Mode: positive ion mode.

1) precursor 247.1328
strong (>30%): 99.0440 [C5H7O2+] 187.1117 [C13H15O+ loss of C2H4O2] 201.1272 [C14H17O+ loss of CH2O2] 229.1223 [C15H17O2+ loss of H2O] 247.1326 [precursor]
medium (5-30%): 81.0700 [C6H9+] 101.0597 [C5H9O2+] 105.0699 [C8H9+] 119.0855 [C9H11+] 121.0648 [C8H9O+] 124.0869 129.0547 [C6H9O3+] 133.0648 [C9H9O+] 137.0597 [C8H9O2+] 145.0647 [C10H9O+] 149.0598 [C9H9O2+ loss of C6H10O] 159.0807 [C11H11O+ loss of C4H8O2] 159.1170 [C12H15+ loss of C3H4O3] 169.1012 [C13H13+ loss of C2H6O3] 172.0881 173.0962 [C12H13O+ loss of C3H6O2] 173.1324 [C13H17+ loss of C2H2O3] 183.1167 [C14H15+ loss of CH2O2 + H2O] 185.0961 [C13H13O+ loss of C2H6O2] 188.1151 202.1306 211.1117 [C15H15O+ loss of 2 H2O] 230.1257
Assignment: Ion formula C15H19O3+; adduct and structure open. Eluted at 3.4 min.

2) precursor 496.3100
strong (>30%): 98.0601 [C5H8NO+] 432.3107 [C26H42NO4+ loss of CH4OS] 496.3087 [precursor]
medium (5-30%): 75.0264 [C3H7S+] 81.0700 [C6H9+] 93.0699 [C7H9+] 95.0856 [C7H11+] 107.0854 [C8H11+] 108.0479 [C3H10NOS+] 109.1012 [C8H13+] 126.0917 [C7H12NO+] 145.1012 [C11H13+] 147.1167 [C11H15+] 149.0958 [C10H13O+] 157.1012 [C12H13+] 159.1169 [C12H15+] 307.2417 325.2527 [C23H33O+] 335.2371 [C24H31O+] 353.2481 [C24H33O2+] 378.2787 [C26H36NO+] 396.2908 414.3000 [C26H40NO3+ loss of CH6O2S] 415.3062 425.2652 433.3118 460.2870 [C27H42NO3S+ loss of 2 H2O] 478.2965 [C27H44NO4S+ loss of H2O]
Assignment: Ion C27H46NO5S+, likely [M+H]+ of C27H45NO5S; structure open. Eluted at 3.5 min.
Structure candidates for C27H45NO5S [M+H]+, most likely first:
- CC(CCC(=O)NCCS(C)=O)C1CCC2C3C(O)CC4CC(O)CCC4(C)C3CC(=O)C12C (in silico) 0.14
- none of these 0.86

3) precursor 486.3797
strong (>30%): 379.2996 397.3101 [C27H41O2+ loss of H11NO4] 398.3137 415.3208 [C27H43O3+ loss of H9NO3] 416.3240 445.2558
medium (5-30%): 81.0701 [C6H9+] 93.0702 [C7H9+] 95.0855 [C7H11+] 107.0854 [C8H11+] 109.1013 [C8H13+] 133.1011 [C10H13+] 145.1011 [C11H13+] 147.1170 [C11H15+] 157.1012 [C12H13+] 159.1168 [C12H15+] 161.1325 [C12H17+] 171.1169 [C13H15+] 173.1323 [C13H17+] 213.1636 [C16H21+] 251.1797 [C19H23+] 253.1951 [C19H25+] 271.2042 297.2223 361.2905 380.3030 433.3316 [C27H45O4+ loss of 2 H2O + NH3] 446.2595
Assignment: Ion formula C27H52NO6+; adduct and structure open. Eluted at 3.4 min.

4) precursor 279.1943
strong (>30%): 215.1796 [C16H23+ loss of CH2O2 + H2O] 261.1846 [C17H25O2+ loss of H2O]
medium (5-30%): 81.0701 [C6H9+] 83.0857 [C6H11+] 95.0854 [C7H11+] 107.0855 [C8H11+] 121.1012 [C9H13+] 133.1012 [C10H13+] 147.1169 [C11H15+] 149.0234 149.1325 [C11H17+] 159.1169 [C12H15+] 179.1068 [C11H15O2+] 216.1830 233.1900 [C16H25O+ loss of CH2O2] 243.1743 [C17H23O+ loss of 2 H2O] 262.1880 279.1950 [precursor]
weak (<5%): 57.0703 [C4H9+] 119.0854 [C9H11+] 135.1169 [C10H15+] 145.1013 [C11H13+] 151.1119 [C10H15O+] 160.1203 187.1484 225.1637 [C17H21+ loss of 3 H2O] 234.1934 244.1778
Assignment: Ion formula C17H27O3+; adduct and structure open. Eluted at 3.3 min.

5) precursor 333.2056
strong (>30%): 269.1897 [C19H25O+ loss of CH2O2 + H2O] 287.2000 [C19H27O2+ loss of CH2O2] 315.1953 [C20H27O3+ loss of H2O] 333.2056 [precursor]
medium (5-30%): 81.0701 [C6H9+] 93.0699 [C7H9+] 95.0855 [C7H11+] 107.0855 [C8H11+] 109.1012 [C8H13+] 119.0856 [C9H11+] 121.1012 [C9H13+] 133.1013 [C10H13+] 135.1169 [C10H15+] 145.1012 [C11H13+] 147.0806 [C10H11O+] 147.1167 [C11H15+] 157.1011 [C12H13+] 159.1169 [C12H15+] 175.1119 [C12H15O+] 209.1326 211.1480 [C16H19+] 227.1796 [C17H23+] 245.1892 [C17H25O+ loss of C3H4O3] 251.1797 [C19H23+ loss of CH6O4] 270.1935 297.1845 [C20H25O2+ loss of 2 H2O] 297.2208 315.2323
Assignment: Ion formula C20H29O4+; adduct and structure open. Eluted at 3.4 min.

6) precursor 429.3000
strong (>30%): 81.0700 [C6H9+] 95.0855 [C7H11+] 109.1011 [C8H13+] 147.1169 [C11H15+] 157.1012 [C12H13+] 159.1170 [C12H15+] 389.2309 411.2901 [C27H39O3+ loss of H2O]
medium (5-30%): 69.0702 93.0699 [C7H9+] 101.0594 107.0855 [C8H11+] 119.0854 [C9H11+] 121.1010 [C9H13+] 131.0853 [C10H11+] 133.1009 [C10H13+] 135.1171 [C10H15+] 143.0854 [C11H11+] 145.1011 [C11H13+] 171.1169 [C13H15+] 173.1332 [C13H17+] 185.1329 [C14H17+] 197.1321 [C15H17+] 211.1480 [C16H19+] 261.1474 365.2846 [C26H37O+ loss of CH2O2 + H2O] 393.2773 [C27H37O2+ loss of 2 H2O] 412.2919
Assignment: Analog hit: Gitoxigenin | CC12CCC(O)CC1CCC1C2CCC2(C)C(C3=CC(=O)OC3)C(O)CC12O | [M+H-H2O]+ | delta +56.0626 | +C4H8. Ion formula C27H41O4+. The scaffold is a hypothesis. Eluted at 3.4 min.

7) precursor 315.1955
strong (>30%): 175.1118 [C12H15O+] 251.1793 [C19H23+ loss of CH2O2 + H2O] 269.1897 [C19H25O+ loss of CH2O2]
medium (5-30%): 95.0855 [C7H11+] 129.0698 [C10H9+] 133.1012 [C10H13+] 145.1012 [C11H13+] 157.1012 [C12H13+] 176.1153 181.1012 [C14H13+] 195.1167 [C15H15+] 209.1327 [C16H17+] 211.1481 [C16H19+] 252.1828 270.1930 297.1845 [C20H25O2+ loss of H2O] 315.1953 [precursor]
weak (<5%): 81.0700 [C6H9+] 107.0855 [C8H11+] 131.0856 149.0599 149.0960 163.1117 [C11H15O+] 169.1011 183.1168 [C14H15+] 189.1272 [C13H17O+] 201.1269 213.1273 [C15H17O+]
Assignment: Ion formula C20H27O3+; adduct and structure open. Eluted at 3.4 min.

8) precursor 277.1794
strong (>30%): 56.9653 213.1129 213.1635 [C16H21+ loss of CH2O2 + H2O] 222.1197 231.1386 [C15H19O2+ loss of C2H6O] 231.1741 [C16H23O+ loss of CH2O2] 259.1324 277.1796 [precursor]
medium (5-30%): 81.0699 [C6H9+] 93.0699 [C7H9+] 95.0857 [C7H11+] 97.9915 121.1012 [C9H13+] 135.0804 [C9H11O+] 165.0915 [C10H13O2+] 189.0898 [C12H13O2+ loss of C5H12O] 190.0932 195.0848 199.0981 204.0908 204.1094 213.9225 217.1231 [C14H17O2+ loss of C3H8O] 225.1244 232.1780 235.1679 [C15H23O2+ loss of C2H2O] 241.1224 245.1162
Assignment: Ion formula C17H25O3+; adduct and structure open. Eluted at 3.4 min.
Structure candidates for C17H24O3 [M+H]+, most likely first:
- 13-Keto-8(14)-Podocarpen-18-oic acid, CC1(C(=O)O)CCCC2(C)C3CCC(=O)C=C3CCC12 0.19
- CC(C)=C1CC2(C)C(=O)CCC23CCCC13CC(=O)O 0.06
- none of these 0.75

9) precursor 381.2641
strong (>30%): 253.1949 [C19H25+] 299.2000 [C20H27O2+ loss of C2H10O3] 327.2317 [C22H31O2+ loss of 3 H2O]
medium (5-30%): 81.0701 [C6H9+] 93.0699 [C7H9+] 107.0855 [C8H11+] 109.1012 [C8H13+] 119.0854 [C9H11+] 121.1012 [C9H13+] 131.0859 [C10H11+] 133.1012 [C10H13+] 145.1013 [C11H13+] 147.1167 [C11H15+] 157.1010 [C12H13+] 159.1168 [C12H15+] 161.1323 [C12H17+] 171.1164 [C13H15+] 173.1328 [C13H17+] 211.1483 254.2004 271.2046 [C19H27O+] 281.2263 [C21H29+] 299.2364 [C21H31O+ loss of CH6O4] 300.1277 300.2040 309.2215 [C22H29O+ loss of H8O4] 328.2352 345.2422 [C22H33O3+ loss of 2 H2O]
Assignment: Ion C22H37O5+, likely [M+H]+ of C22H36O5; structure open. Eluted at 3.4 min.
Structure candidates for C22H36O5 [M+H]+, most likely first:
- Dinorhyocholic acid, CC(C(=O)O)C1CCC2C3C(O)C(O)C4CC(O)CCC4(C)C3CCC12C 0.29
- Dinoravicholic acid, CC(C(=O)O)C1C(O)CC2C3C(O)CC4CC(O)CCC4(C)C3CCC21C 0.07
- none of these 0.64

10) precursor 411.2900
strong (>30%): 81.0701 [C6H9+] 157.1013 [C12H13+] 371.1830 411.2887 [precursor]
medium (5-30%): 69.0703 [C5H9+] 93.0700 [C7H9+] 95.0855 [C7H11+] 105.0700 [C8H9+] 107.0856 [C8H11+] 109.1014 [C8H13+] 113.0961 [C7H13O+] 119.0856 [C9H11+] 121.1012 [C9H13+] 131.0857 [C10H11+] 133.1013 [C10H13+] 145.1011 [C11H13+] 147.1167 [C11H15+] 159.1169 [C12H15+] 173.1322 [C13H17+] 185.1322 [C14H17+] 197.1328 [C15H17+] 199.1484 [C15H19+] 211.1483 [C16H19+] 251.1796 [C19H23+] 253.1950 [C19H25+] 277.2172 [C18H29O2+] 341.2487 [C23H33O2+ loss of C4H6O] 359.2597 [C23H35O3+ loss of C4H4]
Assignment: Ion formula C27H39O3+; adduct and structure open. Eluted at 3.4 min.

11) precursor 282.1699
strong (>30%): 247.1328 [C15H19O3+ loss of H2O + NH3]
medium (5-30%): 99.0441 [C5H7O2+] 187.1118 [C13H15O+ loss of C2H9NO3] 201.1273 [C14H17O+ loss of CH7NO3] 229.1223 [C15H17O2+ loss of 2 H2O + NH3] 248.1362
weak (<5%): 119.0856 121.0648 185.0962 230.1256
Assignment: Ion C15H24NO4+, likely [M+NH4]+ of C15H20O4; structure open. Eluted at 3.4 min.

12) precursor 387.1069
strong (>30%): 131.0492 [C9H7O+] 207.0289 [C10H7O5+] 387.1077 [precursor]
medium (5-30%): 119.0489 [C8H7O+] 137.0597 [C8H9O2+] 147.0440 [C9H7O2+] 149.0597 [C9H9O2+] 150.0676 [C9H10O2+•] 161.0237 [C9H5O3+] 162.0676 [C10H10O2+•] 163.0383 [C9H7O3+] 163.0755 [C10H11O2+] 179.0339 [C9H7O4+] 209.0447 [C10H9O5+] 221.0449 [C11H9O5+] 233.0446 [C12H9O5+] 245.0450 263.0546 [C13H11O6+] 337.0707 [C19H13O6+ loss of CH6O2] 369.2426
weak (<5%): 121.0648 [C8H9O+] 151.0757 [C9H11O2+] 161.0597 [C10H9O2+] 180.0774 208.0329 219.0286 264.0600 369.0961 [C20H17O7+ loss of H2O]
Assignment: Tentative: Cleomiscosin A (C20H18O8, [M+H]+), COc1cc(C2Oc3c(OC)cc4ccc(=O)oc4c3OC2CO)ccc1O, or a close isomer. Eluted at 3.3 min.

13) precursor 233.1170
strong (>30%): 137.0597 [C8H9O2+ loss of C6H8O] 189.0911 [C12H13O2+ loss of C2H4O] 215.1069 [C14H15O2+ loss of H2O] 233.1171 [precursor]
medium (5-30%): 81.0700 [C6H9+] 97.0649 [C6H9O+] 105.9629 109.0649 [C7H9O+] 138.0630 149.9526 155.0703 [C8H11O3+ loss of C6H6] 163.0755 [C10H11O2+ loss of C4H6O] 173.0807 177.0912 [C11H13O2+ loss of C3H4O] 187.1482 190.0948 191.1066 [C12H15O2+ loss of C2H2O] 210.9503 215.1795 216.1103 217.1073
weak (<5%): 93.0699 127.0754 131.0857 145.1006 173.0947 175.0744 [C11H11O2+ loss of C3H6O] 190.0802
Assignment: Ion formula C14H17O3+; adduct and structure open. Eluted at 3.3 min.

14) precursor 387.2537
strong (>30%): 209.1326 [C16H17+] 351.2324 [C24H31O2+ loss of 2 H2O] 369.2428 [C24H33O3+ loss of H2O] 387.2563 [precursor]
medium (5-30%): 81.0700 85.0650 95.0855 [C7H11+] 107.0855 [C8H11+] 109.1010 119.0855 [C9H11+] 121.1009 131.0854 [C10H11+] 145.1010 [C11H13+] 155.0857 [C12H11+] 157.1012 [C12H13+] 159.1171 [C12H15+] 171.1169 [C13H15+] 173.0962 [C12H13O+] 183.1168 [C14H15+] 197.1325 [C15H17+] 199.1480 [C15H19+] 223.1483 [C17H19+] 227.1440 [C16H19O+] 253.1953 329.1752 333.2203 [C24H29O+ loss of 3 H2O] 352.2368 370.2464
Assignment: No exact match. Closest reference: 3alpha,6beta,7beta,12alpha-Tetrahydroxy-5beta-cholan-24-oic Acid, CC(CCC(=O)O)C1CCC2C3C(O)C(O)C4CC(O)CCC4(C)C3CC(O)C12C ([M+H-2H2O]+ 389.2686), shifted by -2.0157 (-H2). That gives C24H35O4+. Treat the relationship as a lead only. Eluted at 3.4 min.

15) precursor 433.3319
strong (>30%): 69.0703 [C5H9+] 81.0700 [C6H9+] 95.0856 [C7H11+] 107.0855 [C8H11+] 109.1013 [C8H13+] 145.1006 [C11H13+] 159.1171 [C12H15+] 166.0866 253.1949 266.1017 294.0966 379.3004 [C27H39O+ loss of 3 H2O] 397.3112 [C27H41O2+ loss of 2 H2O] 415.3210 [C27H43O3+ loss of H2O]
medium (5-30%): 71.0859 [C5H11+] 105.0700 [C8H9+] 121.1012 [C9H13+] 133.1011 [C10H13+] 147.1173 [C11H15+] 149.0236 [C8H5O3+] 171.1167 [C13H15+] 173.1329 [C13H17+] 199.1485 [C15H19+] 201.1640 [C15H21+] 271.2056 [C19H27O+] 380.3030 398.3147 416.3243
Assignment: Ion formula C27H45O4+; adduct and structure open. Eluted at 3.4 min.

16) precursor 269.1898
strong (>30%): 269.1899 [precursor]
medium (5-30%): 95.0856 [C7H11+] 175.1118 [C12H15O+ loss of C7H10] 181.1013 [C14H13+ loss of C5H12O] 189.1275 [C13H17O+ loss of C6H8] 195.1169 [C15H15+ loss of C4H10O] 209.1329 [C16H17+ loss of C3H8O] 213.1277 [C15H17O+ loss of C4H8] 251.1796 [C19H23+ loss of H2O]
weak (<5%): 69.0703 [C5H9+] 81.0701 [C6H9+] 105.0336 [C7H5O+] 109.1012 [C8H13+] 129.0698 [C10H9+] 133.1013 [C10H13+] 143.0853 [C11H11+] 145.1011 [C11H13+] 149.0962 [C10H13O+] 157.1015 [C12H13+] 169.1015 [C13H13+] 176.1156 183.1168 [C14H15+ loss of C5H10O] 187.1119 [C13H15O+ loss of C6H10] 223.1484 [C17H19+ loss of C2H6O] 227.1427 [C16H19O+ loss of C3H6] 233.1530 236.1557 252.1832
Assignment: Ion formula C19H25O+; adduct and structure open. Eluted at 3.4 min.

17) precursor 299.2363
strong (>30%): 95.0856 [C7H11+] 121.1011 [C9H13+] 145.1014 [C11H13+] 253.1584 253.1949 [C19H25+ loss of C2H6O] 281.2259 [C21H29+ loss of H2O] 299.2362 [precursor]
medium (5-30%): 81.0700 [C6H9+] 93.0699 [C7H9+] 105.0699 [C8H9+] 107.0492 [C7H7O+] 107.0854 [C8H11+] 109.1011 [C8H13+] 113.9636 119.0857 [C9H11+] 131.0854 [C10H11+] 131.9743 133.1012 [C10H13+] 135.1165 [C10H15+] 147.1169 [C11H15+] 159.1169 [C12H15+] 161.1326 [C12H17+] 171.1167 [C13H15+] 185.1325 [C14H17+] 197.1321 [C15H17+] 200.0838 211.1486 [C16H19+ loss of C5H12O] 282.2296
Assignment: Ion formula C21H31O+; adduct and structure open. Eluted at 3.5 min.
Structure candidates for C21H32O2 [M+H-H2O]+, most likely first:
- 5beta-pregnan-3,20-dione, CC(=O)C1CCC2C3CCC4CC(=O)CCC4(C)C3CCC12C 0.29
- C=C1CCC2C3CCC4CC(C)(O)CCC4(C=O)C3CCC12C 0.04
- none of these 0.67

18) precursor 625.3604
strong (>30%): 301.1540 [C17H21N2O3+] 343.1657 [C19H23N2O4+] 344.1731 [C19H24N2O4+•] 468.2492 [C26H34N3O5+] 469.2530 593.3334 [C33H45N4O6+ loss of CH4O]
medium (5-30%): 83.0858 [C6H11+] 126.0914 [C7H12NO+] 180.1020 [C10H14NO2+] 231.1128 [C13H15N2O2+] 285.1602 [C17H21N2O2+] 289.1543 [C16H21N2O3+] 302.1575 329.1495 [C18H21N2O4+] 345.1770 594.3370
weak (<5%): 55.0547 [C4H7+] 73.0287 89.0598 140.0681 245.1275 271.1441 273.1599 303.1692 330.1533 408.2278 450.2384 625.3521 [precursor]
Assignment: Ion C34H49N4O7+, likely [M+H]+ of C34H48N4O7; structure open. Likely class: Tetrapyrroles and derivatives. Eluted at 3.2 min.

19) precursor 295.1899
strong (>30%): 231.1745 [C16H23O+ loss of CH2O2 + H2O] 277.1795 [C17H25O3+ loss of H2O]
medium (5-30%): 95.0856 [C7H11+] 97.1012 [C7H13+] 135.0804 [C9H11O+] 139.0502 149.0964 [C10H13O+] 213.1639 [C16H21+ loss of CH6O4] 232.1778 249.1475 [C15H21O3+ loss of C2H6O] 249.1848 [C16H25O2+ loss of CH2O2] 278.1827 295.1919 [precursor]
weak (<5%): 81.0701 [C6H9+] 93.0699 107.0491 107.0857 [C8H11+] 109.1013 121.0647 [C8H9O+] 121.1011 123.0807 131.0856 147.1168 [C11H15+] 161.0965 [C11H13O+] 175.1119 203.1798 [C15H23+ loss of C2H4O4] 235.1342 [C14H19O3+ loss of C3H8O] 253.1465
Assignment: Ion C17H27O4+, likely [M+H]+ of C17H26O4; structure open. Eluted at 3.4 min.

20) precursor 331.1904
strong (>30%): 267.1745 [C19H23O+ loss of CH2O2 + H2O] 285.1845 [C19H25O2+ loss of CH2O2] 331.1904 [precursor]
medium (5-30%): 81.0700 [C6H9+] 83.0858 [C6H11+] 93.0702 [C7H9+] 95.0855 [C7H11+] 105.0700 [C8H9+] 107.0856 [C8H11+] 109.1012 [C8H13+] 121.1007 [C9H13+] 126.0913 133.1012 [C10H13+] 145.1011 [C11H13+] 147.0807 [C10H11O+] 147.1171 [C11H15+] 149.0599 [C9H9O2+] 159.1169 [C12H15+] 161.0959 [C11H13O+] 165.0184 [C8H5O4+] 173.0961 [C12H13O+] 211.1113 [C15H15O+] 239.1790 [C18H23+ loss of C2H4O4] 243.0509 268.1776 285.0757 286.1884 313.1798 [C20H25O3+ loss of H2O]
Assignment: Ion formula C20H27O4+; adduct and structure open. Eluted at 3.3 min.

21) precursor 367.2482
strong (>30%): 331.2262 [C21H31O3+ loss of 2 H2O]
medium (5-30%): 81.0701 [C6H9+] 93.0699 [C7H9+] 95.0852 [C7H11+] 105.0698 [C8H9+] 107.0856 [C8H11+] 109.1010 [C8H13+] 119.0855 [C9H11+] 121.1010 [C9H13+] 131.0491 [C9H7O+] 131.0853 [C10H11+] 133.1013 [C10H13+] 145.1010 [C11H13+] 147.1168 [C11H15+] 159.1169 [C12H15+] 171.1171 [C13H15+] 175.1115 [C12H15O+] 253.1951 [C19H25+] 269.1894 [C19H25O+ loss of C2H10O4] 271.2057 [C19H27O+ loss of C2H8O4] 285.1847 [C19H25O2+ loss of C2H10O3] 287.2010 [C19H27O2+ loss of C2H8O3] 295.2044 [C21H27O+ loss of H8O4] 313.2150 [C21H29O2+ loss of 3 H2O] 332.2295 345.0053 349.2374 [C21H33O4+ loss of H2O] 367.2485 [precursor]
Assignment: Ion C21H35O5+, likely [M+H]+ of C21H34O5; structure open. Eluted at 3.5 min.
Structure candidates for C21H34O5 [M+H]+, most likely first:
- Cortolone, CC12CCC(O)CC1CCC1C2C(=O)CC2(C)C1CCC2(O)C(O)CO 0.36
- CC12CC(=O)C3C(CCC4C(O)C(O)CCC43C)C1CCC2C(O)CO (in silico) 0.03
- none of these 0.61

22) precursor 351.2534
strong (>30%): 95.0855 [C7H11+] 107.0855 [C8H11+] 121.1012 [C9H13+] 133.1012 [C10H13+] 147.1168 [C11H15+] 159.1169 [C12H15+] 269.1890 [C19H25O+ loss of C2H10O3] 279.2104 297.2205 [C21H29O+ loss of 3 H2O] 315.2308 [C21H31O2+ loss of 2 H2O] 333.2415 [C21H33O3+ loss of H2O] 351.2523 [precursor]
medium (5-30%): 81.0700 [C6H9+] 93.0699 [C7H9+] 105.0699 [C8H9+] 109.1012 [C8H13+] 119.0855 [C9H11+] 135.1168 [C10H15+] 145.1012 [C11H13+] 149.1326 [C11H17+] 151.1118 [C10H15O+] 175.1118 [C12H15O+] 287.2004 298.2238 303.1956 315.1946 316.2344 333.2043
Assignment: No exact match. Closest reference: aphidicolin, CC1(CO)C(O)CCC2(C)C1CCC1CC3CC12CCC3(O)CO ([M+H-H2O]+ 321.2424), shifted by +30.0106 (+CH2O). That gives C21H35O4+. The link is tentative. Eluted at 3.4 min.

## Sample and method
Sample origin: Rattus norvegicus
MS platform: Q Exactive
Material: feces
Data set: ONR RatStudy
Repository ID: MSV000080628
